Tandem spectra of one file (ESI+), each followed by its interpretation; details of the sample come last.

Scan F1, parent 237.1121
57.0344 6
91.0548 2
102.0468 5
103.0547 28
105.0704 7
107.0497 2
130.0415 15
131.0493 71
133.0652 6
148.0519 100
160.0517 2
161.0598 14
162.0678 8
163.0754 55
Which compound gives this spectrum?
The ion is C13H17O4+. Energy setting: 27.5.
Peak assignments: 57.0344 C3H5O+ loss of C10H12O3 | 103.0547 C8H7+ loss of C5H10O4 | 105.0704 C8H9+ loss of C5H8O4 | 130.0415 C9H6O+• | 131.0493 C9H7O+ loss of C4H10O3 | 133.0652 C9H9O+ loss of C4H8O3 | 148.0519 C9H8O2+• | 161.0598 C10H9O2+ loss of C3H8O2 | 163.0754 C10H11O2+ loss of C3H6O2

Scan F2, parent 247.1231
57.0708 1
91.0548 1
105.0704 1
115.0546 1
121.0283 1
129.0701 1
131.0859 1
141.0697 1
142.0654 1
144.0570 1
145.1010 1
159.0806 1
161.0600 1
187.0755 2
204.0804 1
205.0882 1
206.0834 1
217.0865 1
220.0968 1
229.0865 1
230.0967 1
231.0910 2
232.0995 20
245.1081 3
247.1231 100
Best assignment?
Ellipticine, Cc1c2ccncc2c(C)c2c1[nH]c1ccccc12; C17H14N2, [M+H]+. No standard was run. Likely class: Indoles and derivatives. Energy setting: 27.5.
Possible structures for C17H14N2 [M+H]+ (probability): Ellipticine, Cc1c2ccncc2c(C)c2c1[nH]c1ccccc12: 91% | none of these: 9%
Peak assignments: 91.0548 C7H7+ loss of C10H8N2 | 131.0859 C10H11+ loss of C7H4N2 | 230.0967 C17H12N+ loss of NH3 | 232.0995 C16H12N2+• | 247.1231 C17H15N2+ (precursor)

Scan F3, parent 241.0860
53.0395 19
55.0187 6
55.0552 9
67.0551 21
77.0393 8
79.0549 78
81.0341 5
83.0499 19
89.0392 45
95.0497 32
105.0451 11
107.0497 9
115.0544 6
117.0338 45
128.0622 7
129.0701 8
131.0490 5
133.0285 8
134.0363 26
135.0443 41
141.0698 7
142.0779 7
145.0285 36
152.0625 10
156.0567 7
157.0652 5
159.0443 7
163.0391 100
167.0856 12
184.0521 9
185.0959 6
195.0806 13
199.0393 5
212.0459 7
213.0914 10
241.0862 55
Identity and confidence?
The ion is C15H13O3+. Energy setting: 27.5.
Peak assignments: 53.0395 C4H5+ loss of C11H8O3 | 55.0187 C3H3O+ loss of C12H10O2 | 55.0552 C4H7+ loss of C11H6O3 | 67.0551 C5H7+ loss of C10H6O3 | 77.0393 C6H5+ loss of C9H8O3 | 79.0549 C6H7+ loss of C9H6O3 | 81.0341 C5H5O+ loss of C10H8O2 | 83.0499 C5H7O+ loss of C10H6O2 | 89.0392 C7H5+ loss of C8H8O3 | 95.0497 C6H7O+ loss of C9H6O2 | 107.0497 C7H7O+ loss of C8H6O2 | 115.0544 C9H7+ loss of C6H6O3 | 117.0338 C8H5O+ loss of C7H8O2 | 129.0701 C10H9+ loss of C5H4O3 | 131.0490 C9H7O+ loss of C6H6O2 | 133.0285 C8H5O2+ loss of C7H8O | 134.0363 C8H6O2+• | 135.0443 C8H7O2+ loss of C7H6O | 141.0698 C11H9+ loss of C4H4O3 | 145.0285 C9H5O2+ loss of C6H8O | 152.0625 C12H8+• | 157.0652 C11H9O+ loss of C4H4O2 | 159.0443 C10H7O2+ loss of C5H6O | 163.0391 C9H7O3+ loss of C6H6 | 167.0856 C13H11+ loss of C2H2O3 | 185.0959 C13H13O+ loss of C2O2 | 195.0806 C14H11O+ loss of CH2O2 | 199.0393 C12H7O3+ loss of C3H6 | 213.0914 C14H13O2+ loss of CO | 241.0862 C15H13O3+ (precursor)

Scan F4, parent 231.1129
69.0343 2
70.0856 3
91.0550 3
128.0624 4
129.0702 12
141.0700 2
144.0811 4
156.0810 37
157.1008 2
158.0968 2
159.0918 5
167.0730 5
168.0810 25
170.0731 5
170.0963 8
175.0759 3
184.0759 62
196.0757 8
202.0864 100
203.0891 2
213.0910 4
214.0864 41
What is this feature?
Formula only (level 4): C13H14N2O2, [M+H]+. Energy setting: 27.5.
Peak assignments: 129.0702 C10H9+ loss of C3H6N2O2 | 144.0811 C10H10N+ loss of C3H5NO2 | 156.0810 C11H10N+ loss of C2H5NO2 | 159.0918 C10H11N2+ loss of C3H4O2 | 168.0810 C12H10N+ loss of CH5NO2 | 170.0963 C12H12N+ loss of CH3NO2 | 184.0759 C12H10NO+ loss of CH5NO | 196.0757 C13H10NO+ loss of H2O + NH3 | 202.0864 C12H12NO2+ loss of CH3N | 214.0864 C13H12NO2+ loss of NH3

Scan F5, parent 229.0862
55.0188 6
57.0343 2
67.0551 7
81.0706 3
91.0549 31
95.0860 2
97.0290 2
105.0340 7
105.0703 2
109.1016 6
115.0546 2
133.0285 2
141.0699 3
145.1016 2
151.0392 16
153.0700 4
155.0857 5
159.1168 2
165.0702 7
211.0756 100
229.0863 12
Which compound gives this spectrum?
Likely formula C14H12O3 ([M+H]+, ion C14H13O3+). Likely class: Benzene and substituted derivatives. Energy setting: 27.5.
Possible structures for C14H12O3 [M+H]+ (probability): 5-benzyl-2-hydroxybenzoic acid, O=C(O)c1cc(Cc2ccccc2)ccc1O: 38% | none of these: 62%
Peak assignments: 55.0188 C3H3O+ loss of C11H10O2 | 67.0551 C5H7+ loss of C9H6O3 | 91.0549 C7H7+ loss of C7H6O3 | 105.0340 C7H5O+ loss of C7H8O2 | 151.0392 C8H7O3+ loss of C6H6 | 153.0700 C12H9+ loss of C2H4O3 | 155.0857 C12H11+ loss of C2H2O3 | 165.0702 C13H9+ loss of CH2O2 + H2O | 211.0756 C14H11O2+ loss of H2O | 229.0863 C14H13O3+ (precursor)

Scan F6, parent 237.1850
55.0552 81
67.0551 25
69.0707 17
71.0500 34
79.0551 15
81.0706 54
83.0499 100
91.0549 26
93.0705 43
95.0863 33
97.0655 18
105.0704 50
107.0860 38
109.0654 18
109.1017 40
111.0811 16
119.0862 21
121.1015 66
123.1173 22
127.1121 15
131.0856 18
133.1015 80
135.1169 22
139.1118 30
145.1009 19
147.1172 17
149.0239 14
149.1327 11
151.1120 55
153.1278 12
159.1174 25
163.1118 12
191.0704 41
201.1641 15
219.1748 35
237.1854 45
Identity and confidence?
The ion is C15H25O2+. Energy setting: 27.5.
Peak assignments: 55.0552 C4H7+ loss of C11H18O2 | 67.0551 C5H7+ loss of C10H18O2 | 69.0707 C5H9+ loss of C10H16O2 | 71.0500 C4H7O+ loss of C11H18O | 79.0551 C6H7+ loss of C9H18O2 | 81.0706 C6H9+ loss of C9H16O2 | 83.0499 C5H7O+ loss of C10H18O | 91.0549 C7H7+ loss of C8H18O2 | 93.0705 C7H9+ loss of C8H16O2 | 95.0863 C7H11+ loss of C8H14O2 | 97.0655 C6H9O+ loss of C9H16O | 105.0704 C8H9+ loss of C7H16O2 | 107.0860 C8H11+ loss of C7H14O2 | 109.0654 C7H9O+ loss of C8H16O | 109.1017 C8H13+ loss of C7H12O2 | 111.0811 C7H11O+ loss of C8H14O | 119.0862 C9H11+ loss of C6H14O2 | 121.1015 C9H13+ loss of C6H12O2 | 123.1173 C9H15+ loss of C6H10O2 | 127.1121 C8H15O+ loss of C7H10O | 133.1015 C10H13+ loss of C5H12O2 | 135.1169 C10H15+ loss of C5H10O2 | 139.1118 C9H15O+ loss of C6H10O | 147.1172 C11H15+ loss of C4H10O2 | 149.1327 C11H17+ loss of C4H8O2 | 151.1120 C10H15O+ loss of C5H10O | 153.1278 C10H17O+ loss of C5H8O | 159.1174 C12H15+ loss of C3H10O2 | 163.1118 C11H15O+ loss of C4H10O | 201.1641 C15H21+ loss of 2 H2O | 219.1748 C15H23O+ loss of H2O | 237.1854 C15H25O2+ (precursor)

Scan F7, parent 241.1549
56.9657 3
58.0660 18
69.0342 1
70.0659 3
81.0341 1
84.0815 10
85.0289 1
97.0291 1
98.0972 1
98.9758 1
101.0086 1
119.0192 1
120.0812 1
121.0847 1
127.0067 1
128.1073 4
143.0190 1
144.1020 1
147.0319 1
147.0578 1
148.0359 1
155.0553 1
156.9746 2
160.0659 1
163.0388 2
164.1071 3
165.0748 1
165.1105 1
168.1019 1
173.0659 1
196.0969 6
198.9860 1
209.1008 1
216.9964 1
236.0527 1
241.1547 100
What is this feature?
The ion is C12H21N2O3+. Energy setting: 27.5.
Possible structures (probability): N,N-dimethyl-prolyl-proline, C[N+]1(C)CCCC1C(=O)N1CCCC1C(=O)O as [M]+: 30% | CN(C)CCC=CC(=O)N1CCCC1C(=O)O as [M+H]+ (in silico): 3% | none of these: 67%
Peak assignments: 58.0660 C3H8N+ loss of C9H13NO3 | 69.0342 C4H5O+ loss of C8H16N2O2 | 70.0659 C4H8N+ loss of C8H13NO3 | 81.0341 C5H5O+ loss of C7H16N2O2 | 84.0815 C5H10N+ loss of C7H11NO3 | 85.0289 C4H5O2+ loss of C8H16N2O | 98.0972 C6H12N+ loss of C6H9NO3 | 120.0812 C8H10N+ loss of C4H11NO3 | 128.1073 C7H14NO+ loss of C5H7NO2 | 144.1020 C7H14NO2+ loss of C5H7NO | 164.1071 C10H14NO+ loss of C2H7NO2 | 168.1019 C9H14NO2+ loss of C3H7NO | 196.0969 C10H14NO3+ loss of C2H7N | 241.1547 C12H21N2O3+ (precursor)

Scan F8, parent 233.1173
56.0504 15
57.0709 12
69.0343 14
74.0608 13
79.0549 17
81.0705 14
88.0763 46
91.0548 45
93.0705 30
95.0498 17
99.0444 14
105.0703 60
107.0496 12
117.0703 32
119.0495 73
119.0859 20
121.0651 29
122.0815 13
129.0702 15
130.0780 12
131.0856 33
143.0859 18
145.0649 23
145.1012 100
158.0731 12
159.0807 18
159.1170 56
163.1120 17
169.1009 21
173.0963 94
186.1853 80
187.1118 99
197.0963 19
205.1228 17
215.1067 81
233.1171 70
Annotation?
The ion is C14H17O3+. Energy setting: 27.5.
Peak assignments: 57.0709 C4H9+ loss of C10H8O3 | 69.0343 C4H5O+ loss of C10H12O2 | 79.0549 C6H7+ loss of C8H10O3 | 81.0705 C6H9+ loss of C8H8O3 | 91.0548 C7H7+ loss of C7H10O3 | 93.0705 C7H9+ loss of C7H8O3 | 95.0498 C6H7O+ loss of C8H10O2 | 99.0444 C5H7O2+ loss of C9H10O | 105.0703 C8H9+ loss of C6H8O3 | 107.0496 C7H7O+ loss of C7H10O2 | 117.0703 C9H9+ loss of C5H8O3 | 119.0495 C8H7O+ loss of C6H10O2 | 119.0859 C9H11+ loss of C5H6O3 | 121.0651 C8H9O+ loss of C6H8O2 | 129.0702 C10H9+ loss of C4H8O3 | 130.0780 C10H10+• | 131.0856 C10H11+ loss of C4H6O3 | 143.0859 C11H11+ loss of C3H6O3 | 145.0649 C10H9O+ loss of C4H8O2 | 145.1012 C11H13+ loss of C3H4O3 | 158.0731 C11H10O+• | 159.0807 C11H11O+ loss of C3H6O2 | 159.1170 C12H15+ loss of C2H2O3 | 163.1120 C11H15O+ loss of C3H2O2 | 169.1009 C13H13+ loss of CH2O2 + H2O | 173.0963 C12H13O+ loss of C2H4O2 | 187.1118 C13H15O+ loss of CH2O2 | 197.0963 C14H13O+ loss of 2 H2O | 205.1228 C13H17O2+ loss of CO | 215.1067 C14H15O2+ loss of H2O | 233.1171 C14H17O3+ (precursor)

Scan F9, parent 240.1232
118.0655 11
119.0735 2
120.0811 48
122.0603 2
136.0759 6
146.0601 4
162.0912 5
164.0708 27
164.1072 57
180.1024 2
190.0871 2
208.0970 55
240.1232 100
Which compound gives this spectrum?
The ion is C12H18NO4+. Energy setting: 27.5.
Peak assignments: 118.0655 C8H8N+ loss of C4H10O4 | 120.0811 C8H10N+ loss of C4H8O4 | 136.0759 C8H10NO+ loss of C4H8O3 | 146.0601 C9H8NO+ loss of C3H10O3 | 162.0912 C10H12NO+ loss of C2H6O3 | 164.0708 C9H10NO2+ loss of C3H8O2 | 164.1072 C10H14NO+ loss of C2H4O3 | 180.1024 C10H14NO2+ loss of C2H4O2 | 208.0970 C11H14NO3+ loss of CH4O | 240.1232 C12H18NO4+ (precursor)

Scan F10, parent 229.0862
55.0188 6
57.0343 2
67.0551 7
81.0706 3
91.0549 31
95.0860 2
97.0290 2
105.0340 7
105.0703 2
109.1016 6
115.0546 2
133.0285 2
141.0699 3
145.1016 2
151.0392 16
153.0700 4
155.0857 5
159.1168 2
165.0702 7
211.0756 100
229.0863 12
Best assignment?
Likely formula C14H12O3 ([M+H]+, ion C14H13O3+). Energy setting: 27.5.
Possible structures for C14H12O3 [M+H]+ (probability): 5-benzyl-2-hydroxybenzoic acid, O=C(O)c1cc(Cc2ccccc2)ccc1O: 38% | none of these: 62%
Peak assignments: 55.0188 C3H3O+ loss of C11H10O2 | 67.0551 C5H7+ loss of C9H6O3 | 91.0549 C7H7+ loss of C7H6O3 | 105.0340 C7H5O+ loss of C7H8O2 | 151.0392 C8H7O3+ loss of C6H6 | 153.0700 C12H9+ loss of C2H4O3 | 155.0857 C12H11+ loss of C2H2O3 | 165.0702 C13H9+ loss of CH2O2 + H2O | 211.0756 C14H11O2+ loss of H2O | 229.0863 C14H13O3+ (precursor)

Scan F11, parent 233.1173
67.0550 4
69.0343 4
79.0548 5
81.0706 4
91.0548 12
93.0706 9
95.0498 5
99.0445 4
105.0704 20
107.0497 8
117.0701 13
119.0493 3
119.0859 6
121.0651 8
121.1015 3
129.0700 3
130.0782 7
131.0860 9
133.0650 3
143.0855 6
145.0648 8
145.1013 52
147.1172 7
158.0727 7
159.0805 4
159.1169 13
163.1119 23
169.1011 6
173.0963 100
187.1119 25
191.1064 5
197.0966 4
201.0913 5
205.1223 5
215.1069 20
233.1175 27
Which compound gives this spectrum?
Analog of Leucodin (CC1=C2C(=O)CC(C)=C2C2OC(=O)C(C)C2CC1); mass difference -14.0157, -CH2. Likely C14H16O3, observed as [M+H]+. The formula is firmer than the structure. Energy setting: 27.5.
Peak assignments: 67.0550 C5H7+ loss of C9H10O3 | 69.0343 C4H5O+ loss of C10H12O2 | 79.0548 C6H7+ loss of C8H10O3 | 81.0706 C6H9+ loss of C8H8O3 | 91.0548 C7H7+ loss of C7H10O3 | 93.0706 C7H9+ loss of C7H8O3 | 95.0498 C6H7O+ loss of C8H10O2 | 105.0704 C8H9+ loss of C6H8O3 | 107.0497 C7H7O+ loss of C7H10O2 | 117.0701 C9H9+ loss of C5H8O3 | 119.0493 C8H7O+ loss of C6H10O2 | 119.0859 C9H11+ loss of C5H6O3 | 121.0651 C8H9O+ loss of C6H8O2 | 121.1015 C9H13+ loss of C5H4O3 | 129.0700 C10H9+ loss of C4H8O3 | 131.0860 C10H11+ loss of C4H6O3 | 133.0650 C9H9O+ loss of C5H8O2 | 143.0855 C11H11+ loss of C3H6O3 | 145.0648 C10H9O+ loss of C4H8O2 | 145.1013 C11H13+ loss of C3H4O3 | 159.0805 C11H11O+ loss of C3H6O2 | 159.1169 C12H15+ loss of C2H2O3 | 163.1119 C11H15O+ loss of C3H2O2 | 169.1011 C13H13+ loss of CH2O2 + H2O | 173.0963 C12H13O+ loss of C2H4O2 | 187.1119 C13H15O+ loss of CH2O2 | 205.1223 C13H17O2+ loss of CO | 215.1069 C14H15O2+ loss of H2O | 233.1175 C14H17O3+ (precursor)

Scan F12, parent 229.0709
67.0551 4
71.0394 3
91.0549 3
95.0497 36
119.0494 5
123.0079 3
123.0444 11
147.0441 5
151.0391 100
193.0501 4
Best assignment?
Likely formula C10H12O6 ([M+H]+, ion C10H13O6+). Energy setting: 27.5.
Peak assignments: 67.0551 C5H7+ loss of C5H6O6 | 95.0497 C6H7O+ loss of C4H6O5 | 119.0494 C8H7O+ loss of C2H6O5 | 123.0444 C7H7O2+ loss of C3H6O4 | 147.0441 C9H7O2+ loss of CH6O4 | 151.0391 C8H7O3+ loss of C2H6O3

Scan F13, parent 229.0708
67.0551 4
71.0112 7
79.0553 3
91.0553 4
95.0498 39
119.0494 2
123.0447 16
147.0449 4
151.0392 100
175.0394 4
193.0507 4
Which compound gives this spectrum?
Likely formula C10H12O6 ([M+H]+, ion C10H13O6+). Energy setting: 27.5.
Peak assignments: 91.0553 C7H7+ loss of C3H6O6 | 95.0498 C6H7O+ loss of C4H6O5 | 123.0447 C7H7O2+ loss of C3H6O4 | 151.0392 C8H7O3+ loss of C2H6O3

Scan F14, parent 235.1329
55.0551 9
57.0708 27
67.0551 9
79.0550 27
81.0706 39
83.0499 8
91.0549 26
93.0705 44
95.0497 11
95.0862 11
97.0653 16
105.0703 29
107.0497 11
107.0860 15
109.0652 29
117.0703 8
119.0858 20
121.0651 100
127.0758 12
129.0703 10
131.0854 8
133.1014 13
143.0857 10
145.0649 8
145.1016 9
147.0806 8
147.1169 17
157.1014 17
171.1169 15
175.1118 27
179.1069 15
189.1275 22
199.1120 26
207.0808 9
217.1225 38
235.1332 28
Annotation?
The ion is C14H19O3+. Energy setting: 27.5.
Peak assignments: 55.0551 C4H7+ loss of C10H12O3 | 57.0708 C4H9+ loss of C10H10O3 | 67.0551 C5H7+ loss of C9H12O3 | 79.0550 C6H7+ loss of C8H12O3 | 81.0706 C6H9+ loss of C8H10O3 | 83.0499 C5H7O+ loss of C9H12O2 | 91.0549 C7H7+ loss of C7H12O3 | 93.0705 C7H9+ loss of C7H10O3 | 95.0497 C6H7O+ loss of C8H12O2 | 95.0862 C7H11+ loss of C7H8O3 | 97.0653 C6H9O+ loss of C8H10O2 | 105.0703 C8H9+ loss of C6H10O3 | 107.0497 C7H7O+ loss of C7H12O2 | 107.0860 C8H11+ loss of C6H8O3 | 109.0652 C7H9O+ loss of C7H10O2 | 117.0703 C9H9+ loss of C5H10O3 | 119.0858 C9H11+ loss of C5H8O3 | 121.0651 C8H9O+ loss of C6H10O2 | 127.0758 C7H11O2+ loss of C7H8O | 129.0703 C10H9+ loss of C4H10O3 | 131.0854 C10H11+ loss of C4H8O3 | 133.1014 C10H13+ loss of C4H6O3 | 143.0857 C11H11+ loss of C3H8O3 | 145.0649 C10H9O+ loss of C4H10O2 | 145.1016 C11H13+ loss of C3H6O3 | 147.0806 C10H11O+ loss of C4H8O2 | 147.1169 C11H15+ loss of C3H4O3 | 157.1014 C12H13+ loss of C2H6O3 | 171.1169 C13H15+ loss of CH2O2 + H2O | 175.1118 C12H15O+ loss of C2H4O2 | 179.1069 C11H15O2+ loss of C3H4O | 189.1275 C13H17O+ loss of CH2O2 | 199.1120 C14H15O+ loss of 2 H2O | 217.1225 C14H17O2+ loss of H2O | 235.1332 C14H19O3+ (precursor)

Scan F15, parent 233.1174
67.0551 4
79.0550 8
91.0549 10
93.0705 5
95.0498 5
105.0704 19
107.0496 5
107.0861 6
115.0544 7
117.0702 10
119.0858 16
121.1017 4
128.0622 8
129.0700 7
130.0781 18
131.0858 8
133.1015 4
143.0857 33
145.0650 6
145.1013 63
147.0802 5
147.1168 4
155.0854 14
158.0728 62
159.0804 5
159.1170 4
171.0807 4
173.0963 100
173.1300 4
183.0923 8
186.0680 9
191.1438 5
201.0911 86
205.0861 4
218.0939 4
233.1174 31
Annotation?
The ion is C14H17O3+. Energy setting: 27.5.
Peak assignments: 67.0551 C5H7+ loss of C9H10O3 | 79.0550 C6H7+ loss of C8H10O3 | 91.0549 C7H7+ loss of C7H10O3 | 93.0705 C7H9+ loss of C7H8O3 | 95.0498 C6H7O+ loss of C8H10O2 | 105.0704 C8H9+ loss of C6H8O3 | 107.0496 C7H7O+ loss of C7H10O2 | 107.0861 C8H11+ loss of C6H6O3 | 115.0544 C9H7+ loss of C5H10O3 | 117.0702 C9H9+ loss of C5H8O3 | 119.0858 C9H11+ loss of C5H6O3 | 121.1017 C9H13+ loss of C5H4O3 | 129.0700 C10H9+ loss of C4H8O3 | 130.0781 C10H10+• | 131.0858 C10H11+ loss of C4H6O3 | 133.1015 C10H13+ loss of C4H4O3 | 143.0857 C11H11+ loss of C3H6O3 | 145.0650 C10H9O+ loss of C4H8O2 | 145.1013 C11H13+ loss of C3H4O3 | 147.0802 C10H11O+ loss of C4H6O2 | 147.1168 C11H15+ loss of C3H2O3 | 155.0854 C12H11+ loss of C2H6O3 | 158.0728 C11H10O+• | 159.0804 C11H11O+ loss of C3H6O2 | 159.1170 C12H15+ loss of C2H2O3 | 171.0807 C12H11O+ loss of C2H6O2 | 173.0963 C12H13O+ loss of C2H4O2 | 201.0911 C13H13O2+ loss of CH4O | 233.1174 C14H17O3+ (precursor)

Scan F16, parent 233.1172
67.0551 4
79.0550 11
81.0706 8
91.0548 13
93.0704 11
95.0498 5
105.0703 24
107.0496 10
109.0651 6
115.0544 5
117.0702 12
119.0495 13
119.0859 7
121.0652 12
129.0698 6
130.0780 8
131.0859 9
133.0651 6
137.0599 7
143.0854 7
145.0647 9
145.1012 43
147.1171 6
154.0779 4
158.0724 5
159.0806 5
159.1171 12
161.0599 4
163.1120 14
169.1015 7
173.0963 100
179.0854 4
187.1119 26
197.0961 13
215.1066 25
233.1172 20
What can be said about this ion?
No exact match. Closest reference: Leucodin, CC1=C2C(=O)CC(C)=C2C2OC(=O)C(C)C2CC1 ([M+H]+ 247.1329), shifted by -14.0157 (-CH2). Ion C14H17O3+, neutral C14H16O3. The link is tentative. Energy setting: 27.5.
Peak assignments: 67.0551 C5H7+ loss of C9H10O3 | 79.0550 C6H7+ loss of C8H10O3 | 81.0706 C6H9+ loss of C8H8O3 | 91.0548 C7H7+ loss of C7H10O3 | 93.0704 C7H9+ loss of C7H8O3 | 95.0498 C6H7O+ loss of C8H10O2 | 105.0703 C8H9+ loss of C6H8O3 | 107.0496 C7H7O+ loss of C7H10O2 | 109.0651 C7H9O+ loss of C7H8O2 | 115.0544 C9H7+ loss of C5H10O3 | 117.0702 C9H9+ loss of C5H8O3 | 119.0495 C8H7O+ loss of C6H10O2 | 119.0859 C9H11+ loss of C5H6O3 | 121.0652 C8H9O+ loss of C6H8O2 | 129.0698 C10H9+ loss of C4H8O3 | 131.0859 C10H11+ loss of C4H6O3 | 133.0651 C9H9O+ loss of C5H8O2 | 143.0854 C11H11+ loss of C3H6O3 | 145.0647 C10H9O+ loss of C4H8O2 | 145.1012 C11H13+ loss of C3H4O3 | 159.0806 C11H11O+ loss of C3H6O2 | 159.1171 C12H15+ loss of C2H2O3 | 163.1120 C11H15O+ loss of C3H2O2 | 169.1015 C13H13+ loss of CH2O2 + H2O | 173.0963 C12H13O+ loss of C2H4O2 | 187.1119 C13H15O+ loss of CH2O2 | 215.1066 C14H15O2+ loss of H2O | 233.1172 C14H17O3+ (precursor)

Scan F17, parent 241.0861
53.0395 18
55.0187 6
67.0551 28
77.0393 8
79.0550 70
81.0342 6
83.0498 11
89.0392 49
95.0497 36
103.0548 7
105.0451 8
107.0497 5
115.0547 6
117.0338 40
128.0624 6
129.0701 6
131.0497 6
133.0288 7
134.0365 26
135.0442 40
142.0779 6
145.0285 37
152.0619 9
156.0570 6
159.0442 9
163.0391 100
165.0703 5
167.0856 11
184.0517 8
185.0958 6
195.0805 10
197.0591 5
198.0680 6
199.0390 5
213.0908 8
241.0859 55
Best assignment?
The ion is C15H13O3+. Energy setting: 27.5.
Peak assignments: 53.0395 C4H5+ loss of C11H8O3 | 55.0187 C3H3O+ loss of C12H10O2 | 67.0551 C5H7+ loss of C10H6O3 | 77.0393 C6H5+ loss of C9H8O3 | 79.0550 C6H7+ loss of C9H6O3 | 81.0342 C5H5O+ loss of C10H8O2 | 83.0498 C5H7O+ loss of C10H6O2 | 89.0392 C7H5+ loss of C8H8O3 | 95.0497 C6H7O+ loss of C9H6O2 | 103.0548 C8H7+ loss of C7H6O3 | 107.0497 C7H7O+ loss of C8H6O2 | 115.0547 C9H7+ loss of C6H6O3 | 117.0338 C8H5O+ loss of C7H8O2 | 129.0701 C10H9+ loss of C5H4O3 | 131.0497 C9H7O+ loss of C6H6O2 | 133.0288 C8H5O2+ loss of C7H8O | 134.0365 C8H6O2+• | 135.0442 C8H7O2+ loss of C7H6O | 145.0285 C9H5O2+ loss of C6H8O | 159.0442 C10H7O2+ loss of C5H6O | 163.0391 C9H7O3+ loss of C6H6 | 165.0703 C13H9+ loss of C2H4O3 | 167.0856 C13H11+ loss of C2H2O3 | 185.0958 C13H13O+ loss of C2O2 | 195.0805 C14H11O+ loss of CH2O2 | 197.0591 C13H9O2+ loss of C2H4O | 199.0390 C12H7O3+ loss of C3H6 | 213.0908 C14H13O2+ loss of CO | 241.0859 C15H13O3+ (precursor)

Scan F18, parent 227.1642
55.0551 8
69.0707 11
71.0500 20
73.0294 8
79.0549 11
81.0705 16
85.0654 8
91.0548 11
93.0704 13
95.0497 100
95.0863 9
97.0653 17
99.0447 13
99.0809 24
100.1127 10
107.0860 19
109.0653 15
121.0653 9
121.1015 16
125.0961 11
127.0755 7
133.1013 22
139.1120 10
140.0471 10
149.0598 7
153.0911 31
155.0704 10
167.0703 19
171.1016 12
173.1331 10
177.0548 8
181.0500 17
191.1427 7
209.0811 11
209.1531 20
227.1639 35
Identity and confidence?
The ion is C13H23O3+. Energy setting: 27.5.
Peak assignments: 55.0551 C4H7+ loss of C9H16O3 | 69.0707 C5H9+ loss of C8H14O3 | 71.0500 C4H7O+ loss of C9H16O2 | 73.0294 C3H5O2+ loss of C10H18O | 79.0549 C6H7+ loss of C7H16O3 | 81.0705 C6H9+ loss of C7H14O3 | 85.0654 C5H9O+ loss of C8H14O2 | 91.0548 C7H7+ loss of C6H16O3 | 93.0704 C7H9+ loss of C6H14O3 | 95.0497 C6H7O+ loss of C7H16O2 | 95.0863 C7H11+ loss of C6H12O3 | 97.0653 C6H9O+ loss of C7H14O2 | 99.0447 C5H7O2+ loss of C8H16O | 99.0809 C6H11O+ loss of C7H12O2 | 107.0860 C8H11+ loss of C5H12O3 | 109.0653 C7H9O+ loss of C6H14O2 | 121.0653 C8H9O+ loss of C5H14O2 | 121.1015 C9H13+ loss of C4H10O3 | 125.0961 C8H13O+ loss of C5H10O2 | 127.0755 C7H11O2+ loss of C6H12O | 133.1013 C10H13+ loss of C3H10O3 | 139.1120 C9H15O+ loss of C4H8O2 | 153.0911 C9H13O2+ loss of C4H10O | 155.0704 C8H11O3+ loss of C5H12 | 171.1016 C9H15O3+ loss of C4H8 | 173.1331 C13H17+ loss of 3 H2O | 191.1427 C13H19O+ loss of 2 H2O | 209.1531 C13H21O2+ loss of H2O | 227.1639 C13H23O3+ (precursor)

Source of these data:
Organism listed for the study: Nyssa sinensis
Acquired on: Q Exactive
Dataset: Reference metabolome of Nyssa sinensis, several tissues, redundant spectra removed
